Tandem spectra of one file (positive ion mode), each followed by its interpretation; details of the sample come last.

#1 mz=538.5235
strong (>30%): 264.270 [C18H34N+]
medium (5-30%): 252.270 [C17H34N+] 265.273 282.281 [C18H36NO+]
weak (<5%): 236.238 253.274 256.266 [C16H34NO+] 266.277 283.284 520.512 [C34H66NO2+]
ID: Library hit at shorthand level: Cer 18:1;O2/16:0 | C34H67NO3 | [M+H]+. Belongs to ceramide. RT = 10.9 min

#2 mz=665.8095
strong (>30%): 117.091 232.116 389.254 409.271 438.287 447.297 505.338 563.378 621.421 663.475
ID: No confident match or formula. RT = 11.2 min

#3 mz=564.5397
strong (>30%): 262.255 [C18H32N+] 264.270 [C18H34N+]
medium (5-30%): 250.256 252.272 263.258 265.276 280.266 [C18H34NO+] 281.270 282.282 [C18H36NO+] 546.524 [C36H68NO2+]
ID: C36H70NO3+; most likely C36H69NO3 as [M+H]+. No structure assigned. Likely class: Sphingolipids. Estimated probability 1.00. RT = 10.9 min

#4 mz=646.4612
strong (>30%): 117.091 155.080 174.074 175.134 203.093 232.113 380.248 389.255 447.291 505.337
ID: No annotation. RT = 11.0 min

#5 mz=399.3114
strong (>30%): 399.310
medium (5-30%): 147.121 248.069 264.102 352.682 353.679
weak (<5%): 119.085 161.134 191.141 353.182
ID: No annotation. RT = 11.3 min

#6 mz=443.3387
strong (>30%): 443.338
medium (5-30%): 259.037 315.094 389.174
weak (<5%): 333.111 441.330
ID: Not annotated. RT = 11.1 min

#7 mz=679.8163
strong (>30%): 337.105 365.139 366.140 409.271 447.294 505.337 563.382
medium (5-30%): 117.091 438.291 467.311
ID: No confident match or formula. RT = 11.5 min

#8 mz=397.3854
strong (>30%): 102.093 109.102 [C8H13+] 133.102 [C10H13+] 135.117 [C10H15+] 147.118 [C11H15+] 149.134 [C11H17+] 161.134 [C12H17+] 397.391
medium (5-30%): 88.078 175.149 [C13H19+]
ID: Composition C29H49+; not identified further. Likely class: Steroids and steroid derivatives. Estimated probability 0.99. RT = 11.0 min.
Chance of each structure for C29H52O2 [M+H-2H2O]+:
CCC(CCC(C)C1CCC2C3CCC4CC(O)CCC4(C)C3CC(O)C12C)C(C)C 0.06
Stigmastane-3,6-diol, CCC(CCC(C)C1CCC2C3CC(O)C4CC(O)CCC4(C)C3CCC12C)C(C)C 0.05
other 0.89

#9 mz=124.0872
strong (>30%): 124.087 [precursor]
medium (5-30%): 83.061 [C4H7N2+] 107.061 [C6H7N2+]
weak (<5%): 62.932 80.052 105.043 106.065 108.069 109.075 122.094
ID: Composition C6H10N3+; not identified further. Likely class: Diazines. Estimated probability 1.00. RT = 12.2 min

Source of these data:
Sample origin: Homo sapiens
MS platform: maXis
Preparation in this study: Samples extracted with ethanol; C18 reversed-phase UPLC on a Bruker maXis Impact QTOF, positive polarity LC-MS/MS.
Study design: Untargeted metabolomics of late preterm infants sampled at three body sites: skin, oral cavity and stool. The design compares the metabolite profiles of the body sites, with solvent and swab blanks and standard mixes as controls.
Material: feces
Clinical group: healthy late preterm infant
Method: C18 RP-UPLC maXis Impact positive mode
MassIVE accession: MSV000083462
